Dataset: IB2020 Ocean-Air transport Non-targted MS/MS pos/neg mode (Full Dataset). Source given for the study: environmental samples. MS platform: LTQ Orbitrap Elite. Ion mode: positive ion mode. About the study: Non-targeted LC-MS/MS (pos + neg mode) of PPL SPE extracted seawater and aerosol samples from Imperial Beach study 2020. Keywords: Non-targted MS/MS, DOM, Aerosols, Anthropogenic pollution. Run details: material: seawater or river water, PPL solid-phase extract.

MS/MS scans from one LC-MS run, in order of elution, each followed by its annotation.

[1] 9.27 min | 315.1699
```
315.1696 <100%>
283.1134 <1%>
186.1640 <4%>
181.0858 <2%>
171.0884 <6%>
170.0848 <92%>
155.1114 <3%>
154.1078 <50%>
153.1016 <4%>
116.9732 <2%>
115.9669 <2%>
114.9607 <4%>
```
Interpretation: No annotation.

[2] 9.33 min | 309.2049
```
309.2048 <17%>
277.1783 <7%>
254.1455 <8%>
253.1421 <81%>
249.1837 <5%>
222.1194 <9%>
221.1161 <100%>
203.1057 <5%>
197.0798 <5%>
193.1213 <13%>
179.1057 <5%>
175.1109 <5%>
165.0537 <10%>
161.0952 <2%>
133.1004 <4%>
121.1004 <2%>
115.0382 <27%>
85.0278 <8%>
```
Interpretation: C18H29O4+; most likely C18H28O4 as [M+H]+. No structure assigned. Estimated probability 0.95.
Assigned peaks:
- m/z 309.2048 precursor
- m/z 277.1783 C17H25O3+
- m/z 253.1421 C14H21O4+
- m/z 249.1837 C16H25O2+
- m/z 221.1161 C13H17O3+
- m/z 197.0798 C10H13O4+
- m/z 193.1213 C12H17O2+
- m/z 179.1057 C11H15O2+
- m/z 175.1109 C12H15O+
- m/z 165.0537 C9H9O3+
- m/z 115.0382 C5H7O3+
- m/z 85.0278 C4H5O2+

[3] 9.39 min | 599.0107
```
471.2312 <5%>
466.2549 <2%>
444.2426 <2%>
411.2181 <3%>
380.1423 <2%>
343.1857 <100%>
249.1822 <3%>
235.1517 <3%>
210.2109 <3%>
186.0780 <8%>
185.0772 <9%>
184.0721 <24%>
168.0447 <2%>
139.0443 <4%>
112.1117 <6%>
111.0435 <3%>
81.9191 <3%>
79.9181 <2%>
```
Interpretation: No confident match or formula.

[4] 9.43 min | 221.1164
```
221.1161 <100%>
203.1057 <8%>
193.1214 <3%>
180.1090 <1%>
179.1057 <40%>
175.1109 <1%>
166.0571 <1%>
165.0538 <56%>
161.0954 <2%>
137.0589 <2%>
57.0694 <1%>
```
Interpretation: Composition C13H17O3+; not identified further. Estimated probability 1.00.
Assigned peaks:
- m/z 221.1161 precursor
- m/z 203.1057 C13H15O2+
- m/z 193.1214 C12H17O2+
- m/z 179.1057 C11H15O2+
- m/z 165.0538 C9H9O3+

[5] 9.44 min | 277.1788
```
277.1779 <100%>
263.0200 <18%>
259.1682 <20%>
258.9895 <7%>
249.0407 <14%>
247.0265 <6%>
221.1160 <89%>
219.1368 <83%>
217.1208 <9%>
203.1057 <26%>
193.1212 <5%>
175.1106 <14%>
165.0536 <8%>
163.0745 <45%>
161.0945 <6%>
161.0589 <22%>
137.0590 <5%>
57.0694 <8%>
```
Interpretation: Composition C17H25O3+; not identified further. Estimated probability 1.00.
Assigned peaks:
- m/z 277.1779 precursor
- m/z 259.1682 C17H23O2+
- m/z 221.1160 C13H17O3+
- m/z 219.1368 C14H19O2+
- m/z 217.1208 C14H17O2+
- m/z 203.1057 C13H15O2+
- m/z 193.1212 C12H17O2+
- m/z 175.1106 C12H15O+
- m/z 165.0536 C9H9O3+
- m/z 163.0745 C10H11O2+
- m/z 161.0945 C11H13O+
- m/z 161.0589 C10H9O2+
- m/z 137.0590 C8H9O2+
- m/z 57.0694 C4H9+
